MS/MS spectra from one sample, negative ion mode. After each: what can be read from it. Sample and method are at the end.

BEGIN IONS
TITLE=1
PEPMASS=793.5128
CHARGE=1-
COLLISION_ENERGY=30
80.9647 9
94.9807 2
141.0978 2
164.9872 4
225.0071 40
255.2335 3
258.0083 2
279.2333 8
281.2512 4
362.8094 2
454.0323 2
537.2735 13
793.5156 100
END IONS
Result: sulfoquinovosyldiacylglycerol; SQDG 32:0; C41H78O12S; [M-H]-. Sum composition; the individual chains are not resolved. tR 14.7 min.
Peak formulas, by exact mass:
  793.5156: C41H77O12S- (precursor)
  537.2735: C25H45O10S-
  279.2333: C18H31O2-
  255.2335: C16H31O2-
  225.0071: C6H9O7S-
  94.9807: CH3O3S-
  80.9647: HO3S-

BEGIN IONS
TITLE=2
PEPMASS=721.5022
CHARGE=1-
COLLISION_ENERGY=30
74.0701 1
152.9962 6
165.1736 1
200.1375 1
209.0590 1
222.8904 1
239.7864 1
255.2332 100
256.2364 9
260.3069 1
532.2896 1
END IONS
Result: Head-group and chain ions give phosphatidylglycerol (or its isomer BMP): PG 16:0_16:0, C38H75O10P, [M-H]-. tR 14.3 min.
Peak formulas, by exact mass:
  255.2332: C16H31O2-
  152.9962: C3H6O5P-

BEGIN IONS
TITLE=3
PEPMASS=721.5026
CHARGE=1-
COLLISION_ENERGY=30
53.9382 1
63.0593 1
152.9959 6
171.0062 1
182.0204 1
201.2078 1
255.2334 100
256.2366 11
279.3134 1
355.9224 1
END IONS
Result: [M-H]- of PG 16:0_16:0, C38H75O10P (rule-based lipid annotation). tR 14.5 min.
Peak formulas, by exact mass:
  255.2334: C16H31O2-
  152.9959: C3H6O5P-

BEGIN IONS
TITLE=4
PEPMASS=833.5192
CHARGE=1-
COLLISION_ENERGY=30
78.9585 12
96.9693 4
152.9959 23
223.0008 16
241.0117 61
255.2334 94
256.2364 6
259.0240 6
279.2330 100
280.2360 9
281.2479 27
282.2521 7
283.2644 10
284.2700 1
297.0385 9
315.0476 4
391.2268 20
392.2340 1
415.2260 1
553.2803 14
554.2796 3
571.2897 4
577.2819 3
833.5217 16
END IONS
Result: Head-group and chain ions give phosphatidylinositol: PI 16:0_18:2, C43H79O13P, [M-H]-. tR 14.2 min.
Peak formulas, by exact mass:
  833.5217: C43H78O13P- (precursor)
  571.2897: C25H48O12P-
  391.2268: C26H31O3-
  297.0385: C9H14O9P-
  283.2644: C18H35O2-
  281.2479: C18H33O2-
  279.2330: C18H31O2-
  259.0240: C13H7O6-
  255.2334: C16H31O2-
  241.0117: C6H10O8P-
  223.0008: C6H8O7P-
  152.9959: C3H6O5P-
  96.9693: H2O4P-
  78.9585: O3P-

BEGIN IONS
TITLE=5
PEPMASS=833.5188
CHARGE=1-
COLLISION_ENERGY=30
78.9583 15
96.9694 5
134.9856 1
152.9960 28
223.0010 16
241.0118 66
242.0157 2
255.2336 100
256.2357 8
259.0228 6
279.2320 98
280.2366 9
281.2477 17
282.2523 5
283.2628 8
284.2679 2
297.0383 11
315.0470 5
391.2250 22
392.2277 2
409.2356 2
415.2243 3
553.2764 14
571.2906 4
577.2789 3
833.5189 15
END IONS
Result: [M-H]- of PI 16:0_18:2, C43H79O13P (rule-based lipid annotation). Double-bond positions are not determined. tR 14.7 min.
Peak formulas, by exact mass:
  833.5189: C43H78O13P- (precursor)
  553.2764: C25H46O11P-
  391.2250: C19H36O6P-
  297.0383: C9H14O9P-
  283.2628: C18H35O2-
  281.2477: C18H33O2-
  279.2320: C18H31O2-
  259.0228: C6H12O9P-
  241.0118: C6H10O8P-
  223.0010: C6H8O7P-
  152.9960: C3H6O5P-
  96.9694: H2O4P-
  78.9583: O3P-

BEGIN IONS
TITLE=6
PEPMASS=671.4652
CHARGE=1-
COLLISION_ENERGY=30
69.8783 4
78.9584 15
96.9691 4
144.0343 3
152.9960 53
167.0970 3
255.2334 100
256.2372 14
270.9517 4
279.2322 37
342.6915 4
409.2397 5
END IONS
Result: Lipid: PA 16:0_18:2 (C37H69O8P, [M-H]-). tR 14.6 min.
Peak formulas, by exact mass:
  279.2322: C18H31O2-
  255.2334: C16H31O2-
  152.9960: C3H6O5P-
  78.9584: O3P-

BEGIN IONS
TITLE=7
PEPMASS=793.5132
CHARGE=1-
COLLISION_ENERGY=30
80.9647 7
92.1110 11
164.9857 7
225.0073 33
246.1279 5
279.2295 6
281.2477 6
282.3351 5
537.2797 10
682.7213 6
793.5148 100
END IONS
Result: Fragments are those of a sulfoquinovosyldiacylglycerol. Mass fits SQDG 32:0, C41H78O12S, as [M-H]-. tR 14.3 min.
Peak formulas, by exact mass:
  793.5148: C41H77O12S- (precursor)
  281.2477: C18H33O2-
  225.0073: C6H9O7S-
  164.9857: C4H5O5S-
  80.9647: HO3S-

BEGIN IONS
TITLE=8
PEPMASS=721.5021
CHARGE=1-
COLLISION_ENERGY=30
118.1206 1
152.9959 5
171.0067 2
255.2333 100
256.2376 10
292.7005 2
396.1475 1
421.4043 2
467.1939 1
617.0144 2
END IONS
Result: Lipid: PG 16:0_16:0 (C38H75O10P, [M-H]-). tR 14.1 min.
Peak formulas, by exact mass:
  255.2333: C16H31O2-
  152.9959: C3H6O5P-

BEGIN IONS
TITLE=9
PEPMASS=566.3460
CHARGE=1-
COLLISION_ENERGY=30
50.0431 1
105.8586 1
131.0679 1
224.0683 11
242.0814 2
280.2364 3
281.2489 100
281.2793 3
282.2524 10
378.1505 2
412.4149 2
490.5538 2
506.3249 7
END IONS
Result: Fragments are those of a lysophosphatidylcholine. Mass fits LPC 18:1, C26H52NO7P, as [M+HCOO]-. tR 14.2 min.
Peak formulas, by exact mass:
  506.3249: C25H49NO7P-
  281.2489: C18H33O2-
  224.0683: C7H15NO5P-

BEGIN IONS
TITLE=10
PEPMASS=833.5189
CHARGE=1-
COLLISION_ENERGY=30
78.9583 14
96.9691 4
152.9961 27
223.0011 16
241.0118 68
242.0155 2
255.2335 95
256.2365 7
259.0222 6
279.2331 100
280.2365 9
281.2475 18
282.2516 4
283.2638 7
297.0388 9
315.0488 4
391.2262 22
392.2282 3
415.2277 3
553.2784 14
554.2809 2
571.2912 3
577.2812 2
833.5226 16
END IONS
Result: [M-H]- of PI 16:0_18:2, C43H79O13P (rule-based lipid annotation). tR 14.5 min.
Peak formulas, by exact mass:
  833.5226: C43H78O13P- (precursor)
  553.2784: C25H46O11P-
  391.2262: C26H31O3-
  283.2638: C18H35O2-
  281.2475: C18H33O2-
  279.2331: C18H31O2-
  259.0222: C6H12O9P-
  255.2335: C16H31O2-
  241.0118: C6H10O8P-
  223.0011: C6H8O7P-
  152.9961: C3H6O5P-
  96.9691: H2O4P-
  78.9583: O3P-

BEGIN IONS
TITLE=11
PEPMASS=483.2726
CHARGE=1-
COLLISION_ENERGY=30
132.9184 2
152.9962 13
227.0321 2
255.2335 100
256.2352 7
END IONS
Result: lysophosphatidylglycerol; LPG 16:0; C22H45O9P; [M-H]-. The spectrum gives chain length, not branching or attachment site. tR 14.2 min.
Peak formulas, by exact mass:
  255.2335: C16H31O2-
  152.9962: C3H6O5P-

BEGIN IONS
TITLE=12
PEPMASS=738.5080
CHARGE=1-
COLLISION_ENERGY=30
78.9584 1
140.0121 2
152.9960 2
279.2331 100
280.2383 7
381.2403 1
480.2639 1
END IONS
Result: Level 3: PE 18:2_18:2 | C41H74NO8P | [M-H]-. Double-bond positions are not determined. tR 14.5 min.
Peak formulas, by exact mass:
  279.2331: C18H31O2-

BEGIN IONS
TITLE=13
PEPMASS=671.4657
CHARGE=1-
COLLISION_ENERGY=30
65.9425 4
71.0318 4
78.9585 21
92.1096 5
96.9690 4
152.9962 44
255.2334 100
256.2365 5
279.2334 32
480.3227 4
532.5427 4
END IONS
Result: [M-H]- of PA 16:0_18:2, C37H69O8P (rule-based lipid annotation). tR 14.4 min.
Peak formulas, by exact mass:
  279.2334: C18H31O2-
  255.2334: C16H31O2-
  152.9962: C3H6O5P-
  96.9690: H2O4P-
  78.9585: O3P-

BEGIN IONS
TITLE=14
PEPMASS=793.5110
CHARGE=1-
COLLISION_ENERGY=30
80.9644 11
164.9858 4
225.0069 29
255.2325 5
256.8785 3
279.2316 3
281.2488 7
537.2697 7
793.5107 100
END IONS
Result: sulfoquinovosyldiacylglycerol; SQDG 32:0; C41H78O12S; [M-H]-. tR 14.5 min.
Peak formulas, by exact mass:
  793.5107: C41H77O12S- (precursor)
  281.2488: C18H33O2-
  279.2316: C18H31O2-
  255.2325: C16H31O2-
  225.0069: C6H9O7S-
  164.9858: C4H5O5S-
  80.9644: HO3S-

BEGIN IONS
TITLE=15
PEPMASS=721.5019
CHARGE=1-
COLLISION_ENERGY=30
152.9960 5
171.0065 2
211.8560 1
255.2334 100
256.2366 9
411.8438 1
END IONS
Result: Fragments are those of a phosphatidylglycerol (or its isomer BMP). Mass fits PG 16:0_16:0, C38H75O10P, as [M-H]-. tR 14.6 min.
Peak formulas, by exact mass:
  255.2334: C16H31O2-
  152.9960: C3H6O5P-

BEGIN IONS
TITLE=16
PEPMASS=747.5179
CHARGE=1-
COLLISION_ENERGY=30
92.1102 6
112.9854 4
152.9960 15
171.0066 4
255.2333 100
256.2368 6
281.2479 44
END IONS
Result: Lipid: PG 16:0_18:1 (C40H77O10P, [M-H]-). Double-bond positions are not determined. tR 14.7 min.
Peak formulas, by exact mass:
  281.2479: C18H33O2-
  255.2333: C16H31O2-
  152.9960: C3H6O5P-

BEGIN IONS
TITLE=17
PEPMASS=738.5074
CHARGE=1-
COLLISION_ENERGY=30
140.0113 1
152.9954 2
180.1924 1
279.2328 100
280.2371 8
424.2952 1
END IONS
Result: [M-H]- of PE 18:2_18:2, C41H74NO8P (rule-based lipid annotation). tR 14.3 min.
Peak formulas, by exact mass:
  279.2328: C18H31O2-

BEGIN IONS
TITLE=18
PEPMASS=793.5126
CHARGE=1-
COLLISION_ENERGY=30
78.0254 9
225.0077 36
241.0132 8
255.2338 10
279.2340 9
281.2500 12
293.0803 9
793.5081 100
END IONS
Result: Fragments are those of a sulfoquinovosyldiacylglycerol. Mass fits SQDG 32:0, C41H78O12S, as [M-H]-. tR 14.1 min.
Peak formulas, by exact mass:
  793.5081: C41H77O12S- (precursor)
  225.0077: C6H9O7S-

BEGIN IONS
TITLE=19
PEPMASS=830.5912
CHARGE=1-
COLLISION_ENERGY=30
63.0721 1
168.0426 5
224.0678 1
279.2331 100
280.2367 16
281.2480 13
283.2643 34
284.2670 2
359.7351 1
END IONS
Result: Level 3: C44H84NO8P | [M+HCOO]- | PC 36:2 or isomer. Class: phosphatidylcholine. tR 14.7 min.
Peak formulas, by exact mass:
  283.2643: C18H35O2-
  281.2480: C18H33O2-
  279.2331: C18H31O2-
  168.0426: C4H11NO4P-

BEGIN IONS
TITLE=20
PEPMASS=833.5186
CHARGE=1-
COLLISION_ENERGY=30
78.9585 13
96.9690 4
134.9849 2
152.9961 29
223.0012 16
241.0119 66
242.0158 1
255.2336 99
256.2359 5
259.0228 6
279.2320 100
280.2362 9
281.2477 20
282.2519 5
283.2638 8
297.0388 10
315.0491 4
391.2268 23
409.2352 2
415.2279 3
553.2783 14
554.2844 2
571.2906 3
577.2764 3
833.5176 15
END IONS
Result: Fragments are those of a phosphatidylinositol. Mass fits PI 16:0_18:2, C43H79O13P, as [M-H]-. Double-bond positions are not determined. tR 14.3 min.
Peak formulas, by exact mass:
  833.5176: C43H78O13P- (precursor)
  553.2783: C25H46O11P-
  391.2268: C26H31O3-
  283.2638: C18H35O2-
  281.2477: C18H33O2-
  279.2320: C18H31O2-
  259.0228: C6H12O9P-
  241.0119: C6H10O8P-
  223.0012: C6H8O7P-
  152.9961: C3H6O5P-
  96.9690: H2O4P-
  78.9585: O3P-

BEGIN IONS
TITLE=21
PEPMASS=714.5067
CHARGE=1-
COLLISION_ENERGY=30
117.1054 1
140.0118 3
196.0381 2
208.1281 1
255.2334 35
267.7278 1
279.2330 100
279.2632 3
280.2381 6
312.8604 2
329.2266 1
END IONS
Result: Fragments are those of a phosphatidylethanolamine. Mass fits PE 16:0_18:2, C39H74NO8P, as [M-H]-. tR 14.6 min.
Peak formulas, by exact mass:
  279.2330: C18H31O2-
  255.2334: C16H31O2-

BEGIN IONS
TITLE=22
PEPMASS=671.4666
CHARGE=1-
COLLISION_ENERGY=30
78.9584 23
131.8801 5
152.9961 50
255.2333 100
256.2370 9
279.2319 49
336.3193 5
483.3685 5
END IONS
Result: Lipid: PA 16:0_18:2 (C37H69O8P, [M-H]-). tR 14.2 min.
Peak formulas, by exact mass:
  279.2319: C18H31O2-
  255.2333: C16H31O2-
  152.9961: C3H6O5P-
  78.9584: O3P-

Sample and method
Species: Zea mays
Instrument: Thermo Q Exactive Orbitrap
Preparation in this study: Reversed phase LC on ACE Excel 2 C18-PFP column (100 x 2.1 mm, 2 um), Thermo Q Exactive Orbitrap, positive and negative mode.
Time: 16 days after pollination
Material: Maize kernel
Method: negative mode
Treatment: control temperature (normal day / normal night)
This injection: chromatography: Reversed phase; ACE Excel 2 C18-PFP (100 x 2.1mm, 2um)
Title: 2014 Biotron Experiment Metabolites
